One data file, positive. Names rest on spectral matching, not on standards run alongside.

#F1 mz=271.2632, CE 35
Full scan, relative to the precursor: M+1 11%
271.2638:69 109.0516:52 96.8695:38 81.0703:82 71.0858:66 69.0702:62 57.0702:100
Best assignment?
C17H35O2+; most likely C17H34O2 as [M+H]+. No structure assigned. Observed at 8 s.
Possible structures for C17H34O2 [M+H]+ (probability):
- Methyl hexadecanoate, CCCCCCCCCCCCCCCC(=O)OC: 30%
- FA 17:0, CCCCCCCCCCCCCCCCC(=O)O: 4%
- none of these: 66%
Assigned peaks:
- m/z 271.2638 C17H35O2+ (precursor)
- m/z 81.0703 C6H9+
- m/z 71.0858 C5H11+
- m/z 69.0702 C5H9+
- m/z 57.0702 C4H9+

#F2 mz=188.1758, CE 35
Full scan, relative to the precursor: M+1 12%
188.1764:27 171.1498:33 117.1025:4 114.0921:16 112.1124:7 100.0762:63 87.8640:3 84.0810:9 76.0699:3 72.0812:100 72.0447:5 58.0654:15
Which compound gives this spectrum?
[M+H]+ of N1-Acetylspermidine (C9H21N3O); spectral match. CC(=O)NCCCNCCCCN. Observed at 44 s.
Assigned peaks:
- m/z 188.1764 C9H22N3O+ (precursor)
- m/z 171.1498 C9H19N2O+ loss of NH3
- m/z 117.1025 C5H13N2O+ (piece *NCCCNC(C)=O)
- m/z 114.0921 C6H12NO+ loss of C3H10N2
- m/z 112.1124 C7H14N+ loss of C2H8N2O
- m/z 100.0762 C5H10NO+ (piece *CCCNC(C)=O)
- m/z 84.0810 C5H10N+
- m/z 72.0812 C4H10N+ (piece *CCCCN)
- m/z 72.0447 C3H6NO+
- m/z 58.0654 C3H8N+

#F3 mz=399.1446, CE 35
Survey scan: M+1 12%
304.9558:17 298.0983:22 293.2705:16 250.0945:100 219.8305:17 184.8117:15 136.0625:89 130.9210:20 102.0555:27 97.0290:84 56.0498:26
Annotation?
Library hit: S-adenosyl-L-methionine; C15H22N6O5S; [M+H]+; C[S+](CCC(N)C(=O)[O-])CC1OC(n2cnc3c(N)ncnc32)C(O)C1O. Observed at 46 s.
Assigned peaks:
- m/z 298.0983 C11H16N5O3S+
- m/z 250.0945 C10H12N5O3+ (piece *CC1OC(n2cnc3c(N)ncnc32)C(O)C1O)
- m/z 136.0625 C5H6N5+ protonated adenine
- m/z 102.0555 C4H8NO2+
- m/z 97.0290 C5H5O2+

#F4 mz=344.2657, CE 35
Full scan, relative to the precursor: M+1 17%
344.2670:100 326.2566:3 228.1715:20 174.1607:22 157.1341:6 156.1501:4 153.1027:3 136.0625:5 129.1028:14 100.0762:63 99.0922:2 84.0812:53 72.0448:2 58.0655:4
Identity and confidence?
Ion C16H34N5O3+; neutral C16H33N5O3, RDBE 3; structure open. Observed at 49 s.
Assigned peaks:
- m/z 344.2670 C16H34N5O3+ (precursor)
- m/z 326.2566 C16H32N5O2+ loss of H2O
- m/z 228.1715 C11H22N3O2+
- m/z 174.1607 C8H20N3O+
- m/z 157.1341 C8H17N2O+
- m/z 156.1501 C8H18N3+
- m/z 153.1027 C8H13N2O+
- m/z 136.0625 C5H6N5+
- m/z 129.1028 C6H13N2O+
- m/z 100.0762 C5H10NO+
- m/z 84.0812 C5H10N+
- m/z 58.0655 C3H8N+

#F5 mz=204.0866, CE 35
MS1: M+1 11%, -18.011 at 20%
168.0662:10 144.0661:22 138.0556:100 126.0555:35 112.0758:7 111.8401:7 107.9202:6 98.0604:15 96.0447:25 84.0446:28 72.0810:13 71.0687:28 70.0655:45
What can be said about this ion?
Ion formula C8H14NO5+; adduct and structure open. Observed at 50 s.
Assigned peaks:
- m/z 168.0662 C8H10NO3+ loss of 2 H2O
- m/z 144.0661 C6H10NO3+ loss of C2H4O2
- m/z 138.0556 C7H8NO2+ loss of CH6O3
- m/z 126.0555 C6H8NO2+ loss of C2H6O3
- m/z 112.0758 C6H10NO+ loss of C2H4O4
- m/z 98.0604 C5H8NO+
- m/z 96.0447 C5H6NO+
- m/z 84.0446 C4H6NO+
- m/z 72.0810 C4H10N+
- m/z 70.0655 C4H8N+

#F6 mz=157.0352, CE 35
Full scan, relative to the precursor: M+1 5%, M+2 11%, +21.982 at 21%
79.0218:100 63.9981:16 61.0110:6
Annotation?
Ion formula C4H13O2S2+; adduct and structure open. Observed at 62 s.
Assigned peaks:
- m/z 79.0218 C2H7OS+ loss of C2H6OS
- m/z 61.0110 C2H5S+ loss of C2H8O2S

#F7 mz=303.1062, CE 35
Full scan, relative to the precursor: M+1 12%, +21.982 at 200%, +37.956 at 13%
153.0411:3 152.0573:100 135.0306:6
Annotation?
Ion formula C10H11N10O2+; adduct and structure open. Class: Imidazopyrimidines. Observed at 73 s.
Assigned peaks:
- m/z 152.0573 C5H6N5O+
- m/z 135.0306 C5H3N4O+

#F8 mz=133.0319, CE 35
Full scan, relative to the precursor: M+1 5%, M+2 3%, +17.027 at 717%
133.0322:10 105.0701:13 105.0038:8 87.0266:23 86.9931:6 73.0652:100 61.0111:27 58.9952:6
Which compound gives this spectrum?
Ion formula C5H9O2S+; adduct and structure open. Observed at 81 s.
Assigned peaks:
- m/z 133.0322 C5H9O2S+ (precursor)
- m/z 87.0266 C4H7S+ loss of CH2O2
- m/z 73.0652 C4H9O+ loss of COS
- m/z 61.0111 C2H5S+ loss of C3H4O2
- m/z 58.9952 C2H3S+ loss of C3H6O2

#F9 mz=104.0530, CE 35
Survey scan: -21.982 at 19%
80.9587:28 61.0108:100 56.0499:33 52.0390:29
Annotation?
Ion formula C4H10NS+; adduct and structure open. May be an in-source fragment. Observed at 83 s.
Assigned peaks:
- m/z 61.0108 C2H5S+ loss of C2H5N
- m/z 56.0499 C3H6N+ loss of CH4S

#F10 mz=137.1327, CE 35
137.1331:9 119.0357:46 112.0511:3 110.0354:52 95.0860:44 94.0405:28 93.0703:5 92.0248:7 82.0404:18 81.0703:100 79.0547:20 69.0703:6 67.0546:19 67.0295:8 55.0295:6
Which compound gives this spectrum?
Ion formula C10H17+; adduct and structure open. Observed at 104 s.
Assigned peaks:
- m/z 137.1331 C10H17+ (precursor)
- m/z 95.0860 C7H11+ loss of C3H6
- m/z 93.0703 C7H9+ loss of C3H8
- m/z 81.0703 C6H9+ loss of C4H8
- m/z 79.0547 C6H7+ loss of C4H10
- m/z 69.0703 C5H9+ loss of C5H8
- m/z 67.0546 C5H7+ loss of C5H10

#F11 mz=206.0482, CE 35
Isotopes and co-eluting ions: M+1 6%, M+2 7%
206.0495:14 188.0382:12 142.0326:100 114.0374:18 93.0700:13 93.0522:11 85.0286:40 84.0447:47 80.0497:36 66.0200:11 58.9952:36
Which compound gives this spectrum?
Ion formula C7H12NO4S+; adduct and structure open. Class: Carboxylic acids and derivatives. Observed at 135 s.
Assigned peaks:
- m/z 206.0495 C7H12NO4S+ (precursor)
- m/z 188.0382 C7H10NO3S+ loss of H2O
- m/z 142.0326 C6H8NOS+ loss of CH2O2 + H2O
- m/z 114.0374 C5H8NS+ loss of C2H4O4
- m/z 93.0700 C7H9+
- m/z 85.0286 C4H5O2+
- m/z 84.0447 C4H6NO+
- m/z 80.0497 C5H6N+
- m/z 58.9952 C2H3S+

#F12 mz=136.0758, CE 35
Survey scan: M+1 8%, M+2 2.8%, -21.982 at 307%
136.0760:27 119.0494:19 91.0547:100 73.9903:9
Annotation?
Ion formula C8H10NO+; adduct and structure open. May be an in-source fragment. Observed at 149 s.
Assigned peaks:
- m/z 136.0760 C8H10NO+ (precursor)
- m/z 119.0494 C8H7O+ loss of NH3
- m/z 91.0547 C7H7+ loss of CH3NO

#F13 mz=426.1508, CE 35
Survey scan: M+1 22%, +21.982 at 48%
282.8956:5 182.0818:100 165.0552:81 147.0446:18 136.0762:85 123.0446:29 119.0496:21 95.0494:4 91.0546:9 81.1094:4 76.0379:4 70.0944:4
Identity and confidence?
Level 4: C18H23N3O9 | [M+H]+. Observed at 151 s.
Assigned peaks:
- m/z 182.0818 C9H12NO3+
- m/z 165.0552 C9H9O3+
- m/z 147.0446 C9H7O2+
- m/z 136.0762 C8H10NO+
- m/z 123.0446 C7H7O2+
- m/z 119.0496 C8H7O+
- m/z 91.0546 C7H7+

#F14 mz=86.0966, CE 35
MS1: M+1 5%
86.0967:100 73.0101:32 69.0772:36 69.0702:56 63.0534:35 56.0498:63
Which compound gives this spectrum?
Ion formula C5H12N+; adduct and structure open. Observed at 157 s.
Possible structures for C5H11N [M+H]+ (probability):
- Cyclopentylamine, NC1CCCC1: 14%
- Piperidine, C1CCNCC1: 7%
- 3-methylbutan-2-imine, CC(=N)C(C)C: 4%
- none of these: 75%
Assigned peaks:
- m/z 86.0967 C5H12N+ (precursor)
- m/z 69.0702 C5H9+ loss of NH3
- m/z 56.0498 C3H6N+ loss of C2H6

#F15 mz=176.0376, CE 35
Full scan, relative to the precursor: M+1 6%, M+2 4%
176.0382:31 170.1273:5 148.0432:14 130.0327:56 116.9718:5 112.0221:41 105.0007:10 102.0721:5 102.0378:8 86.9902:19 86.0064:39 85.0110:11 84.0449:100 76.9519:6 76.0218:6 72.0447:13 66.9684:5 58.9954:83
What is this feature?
Ion formula C6H10NO3S+; adduct and structure open. Observed at 172 s.
Possible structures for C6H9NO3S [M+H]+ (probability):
- 2-acetyl-1,3-thiazolidine-4-carboxylic acid, CC(=O)C1NC(C(=O)O)CS1: 27%
- O=CCC1NC(C(=O)O)CS1 (in silico): 3%
- none of these: 70%
Assigned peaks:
- m/z 176.0382 C6H10NO3S+ (precursor)
- m/z 148.0432 C5H10NO2S+ loss of CO
- m/z 130.0327 C5H8NOS+ loss of CH2O2
- m/z 112.0221 C5H6NS+ loss of CH2O2 + H2O
- m/z 105.0007 C3H5O2S+ loss of C3H5NO
- m/z 102.0378 C4H8NS+ loss of C2H2O3
- m/z 86.9902 C3H3OS+ loss of C3H7NO2
- m/z 86.0064 C3H4NS+ loss of C3H6O3
- m/z 85.0110 C4H5S+ loss of C2H5NO3
- m/z 84.0449 C4H6NO+ loss of C2H4O2S
- m/z 76.0218 C2H6NS+
- m/z 72.0447 C3H6NO+
- m/z 58.9954 C2H3S+

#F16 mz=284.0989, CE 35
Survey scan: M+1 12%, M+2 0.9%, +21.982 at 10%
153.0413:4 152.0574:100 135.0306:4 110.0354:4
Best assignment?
[M+H]+ of Guanosine (C10H13N5O5); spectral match. c1nc2c(=O)nc(N)[nH]c2n1C1OC(CO)C(O)C1O A positional isomer or stereoisomer could give the same spectrum. Observed at 211 s.
Assigned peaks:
- m/z 153.0413 C5H5N4O2+
- m/z 152.0574 C5H6N5O+ protonated guanine
- m/z 135.0306 C5H3N4O+
- m/z 110.0354 C4H4N3O+

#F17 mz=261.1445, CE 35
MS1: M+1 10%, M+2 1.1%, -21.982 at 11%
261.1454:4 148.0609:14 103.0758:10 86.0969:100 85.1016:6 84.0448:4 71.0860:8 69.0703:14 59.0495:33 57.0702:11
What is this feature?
C11H21N2O5+; most likely C11H20N2O5 as [M+H]+. No structure assigned. Class: Carboxylic acids and derivatives. Observed at 226 s.
Possible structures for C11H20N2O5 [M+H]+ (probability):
- Isoleucylglutamate, CCC(C)C(N)C(=O)NC(CCC(=O)O)C(=O)O: 15%
- Leu-Glu, CC(C)CC(N)C(=O)NC(CCC(=O)O)C(=O)O: 14%
- none of these: 71%
Assigned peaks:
- m/z 261.1454 C11H21N2O5+ (precursor)
- m/z 148.0609 C5H10NO4+
- m/z 103.0758 C5H11O2+
- m/z 86.0969 C5H12N+
- m/z 85.1016 C6H13+
- m/z 71.0860 C5H11+
- m/z 69.0703 C5H9+
- m/z 59.0495 C3H7O+
- m/z 57.0702 C4H9+

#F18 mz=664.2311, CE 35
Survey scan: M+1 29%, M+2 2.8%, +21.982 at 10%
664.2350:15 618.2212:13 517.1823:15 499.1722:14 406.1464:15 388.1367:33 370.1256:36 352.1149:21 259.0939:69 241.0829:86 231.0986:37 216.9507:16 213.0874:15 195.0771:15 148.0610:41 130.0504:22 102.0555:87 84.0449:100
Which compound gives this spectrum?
C25H38N5O16+; most likely C25H37N5O16 as [M+H]+. No structure assigned. Observed at 229 s.
Possible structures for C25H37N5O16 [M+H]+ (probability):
- NC(CCC(=O)O)C(=O)NC(CCC(=O)O)C(=O)NC(CCC(=O)O)C(=O)NC(CCC(=O)O)C(=O)NC(CCC(=O)O)C(=O)O (in silico): 12%
- none of these: 88%
Assigned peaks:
- m/z 664.2350 C25H38N5O16+ (precursor)
- m/z 406.1464 C15H24N3O10+
- m/z 388.1367 C15H22N3O9+
- m/z 370.1256 C15H20N3O8+
- m/z 352.1149 C15H18N3O7+
- m/z 259.0939 C10H15N2O6+
- m/z 241.0829 C10H13N2O5+
- m/z 231.0986 C9H15N2O5+
- m/z 213.0874 C9H13N2O4+
- m/z 195.0771 C9H11N2O3+
- m/z 148.0610 C5H10NO4+
- m/z 130.0504 C5H8NO3+
- m/z 102.0555 C4H8NO2+
- m/z 84.0449 C4H6NO+

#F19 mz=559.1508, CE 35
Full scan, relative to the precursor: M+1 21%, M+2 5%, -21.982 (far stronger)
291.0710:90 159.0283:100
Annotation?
Ion formula C20H24N8NaO10+; adduct and structure open. Observed at 234 s.
Assigned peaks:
- m/z 159.0283 C5H4N4NaO+

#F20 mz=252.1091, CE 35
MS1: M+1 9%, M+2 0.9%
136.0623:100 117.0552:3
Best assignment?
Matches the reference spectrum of Deoxyadenosine. Formula C10H13N5O3, ion [M+H]+, structure Nc1ncnc2c1ncn2C1CC(O)C(CO)O1. Could also be 5'-deoxyadenosine (CC1OC(n2cnc3c(N)ncnc32)C(O)C1O). Observed at 237 s.
Assigned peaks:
- m/z 136.0623 C5H6N5+
- m/z 117.0552 C5H9O3+

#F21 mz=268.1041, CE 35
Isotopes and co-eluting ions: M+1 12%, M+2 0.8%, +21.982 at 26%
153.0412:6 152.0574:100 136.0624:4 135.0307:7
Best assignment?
[M+H]+ of 2'-Deoxyguanosine (C10H13N5O4); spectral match. N=c1nc(O)c2ncn(C3CC(O)C(CO)O3)c2[nH]1 No standard was run, so an isomer is possible. Observed at 246 s.
Assigned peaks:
- m/z 153.0412 C5H5N4O2+
- m/z 152.0574 C5H6N5O+ (piece *n1cnc2c(O)nc(=N)[nH]c21)
- m/z 135.0307 C5H3N4O+

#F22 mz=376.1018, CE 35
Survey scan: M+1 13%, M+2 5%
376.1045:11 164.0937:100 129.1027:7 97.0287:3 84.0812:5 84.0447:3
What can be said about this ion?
C12H19N5O7P+; most likely C12H18N5O7P as [M+H]+. No structure assigned. Observed at 248 s.
Possible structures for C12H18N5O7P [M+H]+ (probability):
- CCNc1ncnc2c1ncn2C1OC(COP(=O)(O)O)C(O)C1O (in silico): 8%
- N(6),N(6)-dimethyl-AMP, CN(C)c1ncnc2c1ncn2C1OC(COP(=O)(O)O)C(O)C1O: 7%
- none of these: 85%
Assigned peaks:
- m/z 376.1045 C12H19N5O7P+ (precursor)
- m/z 164.0937 C7H10N5+
- m/z 129.1027 C6H13N2O+
- m/z 84.0812 C5H10N+

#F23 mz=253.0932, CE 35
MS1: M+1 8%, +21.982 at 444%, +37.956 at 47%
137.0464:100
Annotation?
Putatively Deoxyinosine (C10H12N4O4, [M+H]+): O=c1[nH]cnc2c1ncn2C1CC(O)C(CO)O1. Observed at 248 s.
Assigned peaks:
- m/z 137.0464 C5H5N4O+ (piece *n1cnc2c(=O)[nH]cnc21)

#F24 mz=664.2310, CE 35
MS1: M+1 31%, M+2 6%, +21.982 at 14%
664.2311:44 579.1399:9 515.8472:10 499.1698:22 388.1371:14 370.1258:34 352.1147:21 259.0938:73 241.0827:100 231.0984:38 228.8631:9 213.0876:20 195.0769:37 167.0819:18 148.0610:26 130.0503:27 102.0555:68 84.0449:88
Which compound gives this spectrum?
C25H38N5O16+; most likely C25H37N5O16 as [M+H]+. No structure assigned. Observed at 250 s.
Possible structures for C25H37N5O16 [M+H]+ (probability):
- NC(CCC(=O)O)C(=O)NC(CCC(=O)O)C(=O)NC(CCC(=O)O)C(=O)NC(CCC(=O)O)C(=O)NC(CCC(=O)O)C(=O)O (in silico): 12%
- none of these: 88%
Assigned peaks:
- m/z 664.2311 C25H38N5O16+ (precursor)
- m/z 388.1371 C15H22N3O9+
- m/z 370.1258 C15H20N3O8+
- m/z 352.1147 C15H18N3O7+
- m/z 259.0938 C10H15N2O6+
- m/z 241.0827 C10H13N2O5+
- m/z 231.0984 C9H15N2O5+
- m/z 213.0876 C9H13N2O4+
- m/z 195.0769 C9H11N2O3+
- m/z 167.0819 C8H11N2O2+
- m/z 148.0610 C5H10NO4+
- m/z 130.0503 C5H8NO3+
- m/z 102.0555 C4H8NO2+
- m/z 84.0449 C4H6NO+

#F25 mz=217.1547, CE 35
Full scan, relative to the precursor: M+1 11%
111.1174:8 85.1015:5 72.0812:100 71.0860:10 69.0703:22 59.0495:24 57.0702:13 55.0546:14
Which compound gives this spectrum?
C10H21N2O3+; most likely C10H20N2O3 as [M+H]+. No structure assigned. Observed at 256 s.
Assigned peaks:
- m/z 111.1174 C8H15+
- m/z 85.1015 C6H13+
- m/z 72.0812 C4H10N+
- m/z 71.0860 C5H11+
- m/z 69.0703 C5H9+
- m/z 59.0495 C3H7O+
- m/z 57.0702 C4H9+
- m/z 55.0546 C4H7+

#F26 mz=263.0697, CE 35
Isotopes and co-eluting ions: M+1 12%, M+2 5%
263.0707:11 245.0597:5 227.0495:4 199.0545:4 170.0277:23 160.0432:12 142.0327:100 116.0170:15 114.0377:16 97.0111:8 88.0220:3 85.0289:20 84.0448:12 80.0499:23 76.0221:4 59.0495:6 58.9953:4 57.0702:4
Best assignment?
Ion formula C9H15N2O5S+; adduct and structure open. Class: Carboxylic acids and derivatives. Observed at 258 s.
Possible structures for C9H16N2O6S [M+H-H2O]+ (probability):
- O=C(O)CCC(O)NC(CS)C(=O)NCC(=O)O (in silico): 16%
- none of these: 84%
Assigned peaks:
- m/z 263.0707 C9H15N2O5S+ (precursor)
- m/z 245.0597 C9H13N2O4S+ loss of H2O
- m/z 170.0277 C7H8NO2S+ loss of C2H7NO3
- m/z 160.0432 C6H10NO2S+
- m/z 142.0327 C6H8NOS+
- m/z 116.0170 C4H6NOS+
- m/z 114.0377 C5H8NS+
- m/z 97.0111 C5H5S+
- m/z 85.0289 C4H5O2+
- m/z 84.0448 C4H6NO+
- m/z 80.0499 C5H6N+
- m/z 59.0495 C3H7O+

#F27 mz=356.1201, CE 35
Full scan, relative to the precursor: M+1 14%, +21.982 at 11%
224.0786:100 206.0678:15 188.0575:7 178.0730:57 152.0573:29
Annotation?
C13H18N5O7+; most likely C13H17N5O7 as [M+H]+. No structure assigned. Class: Purine nucleosides. Observed at 259 s.
Possible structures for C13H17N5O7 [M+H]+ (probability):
- CC(Nc1nc(O)c2ncn(C3OC(CO)C(O)C3O)c2n1)C(=O)O: 24%
- O=C(O)CCNc1nc2c(ncn2C2OC(CO)C(O)C2O)c(=O)[nH]1: 4%
- CC(=O)C(O)Nc1nc2c(ncn2C2OC(CO)C(O)C2O)c(=O)[nH]1 (in silico): 4%
- none of these: 68%
Assigned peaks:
- m/z 224.0786 C8H10N5O3+
- m/z 188.0575 C8H6N5O+
- m/z 178.0730 C7H8N5O+
- m/z 152.0573 C5H6N5O+

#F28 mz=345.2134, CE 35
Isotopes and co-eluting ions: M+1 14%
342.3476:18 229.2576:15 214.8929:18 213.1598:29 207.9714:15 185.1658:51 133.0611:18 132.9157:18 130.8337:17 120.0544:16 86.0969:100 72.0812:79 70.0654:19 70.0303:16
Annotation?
C15H29N4O5+; most likely C15H28N4O5 as [M+H]+. No structure assigned. Class: Polypeptides. Observed at 261 s.
Possible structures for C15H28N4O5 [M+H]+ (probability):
- Val-Leu-Asn, CC(C)CC(NC(=O)C(N)C(C)C)C(=O)NC(CC(N)=O)C(=O)O: 21%
- Val-Ile-Asn, CCC(C)C(NC(=O)C(N)C(C)C)C(=O)NC(CC(N)=O)C(=O)O: 8%
- none of these: 71%
Assigned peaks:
- m/z 213.1598 C11H21N2O2+
- m/z 185.1658 C10H21N2O+
- m/z 133.0611 C4H9N2O3+
- m/z 86.0969 C5H12N+
- m/z 72.0812 C4H10N+
- m/z 70.0654 C4H8N+

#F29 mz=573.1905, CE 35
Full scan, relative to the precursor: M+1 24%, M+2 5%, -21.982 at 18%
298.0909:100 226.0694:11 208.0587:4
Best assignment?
C22H34N2NaO14+; most likely C11H17NO7 as [2M+Na]+. No structure assigned. Another ion of the same compound would help confirm this. Observed at 263 s.
Assigned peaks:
- m/z 298.0909 C11H17NNaO7+
- m/z 226.0694 C8H13NNaO5+
- m/z 208.0587 C8H11NNaO4+

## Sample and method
Organism: Vibrio cholerae
Acquired on: Thermo Fusion Orbitrap
This injection: method: rp pos; material: bacterial cells; strain: N16961 background; factor: mutanat; sample source: Bacterial origin
Data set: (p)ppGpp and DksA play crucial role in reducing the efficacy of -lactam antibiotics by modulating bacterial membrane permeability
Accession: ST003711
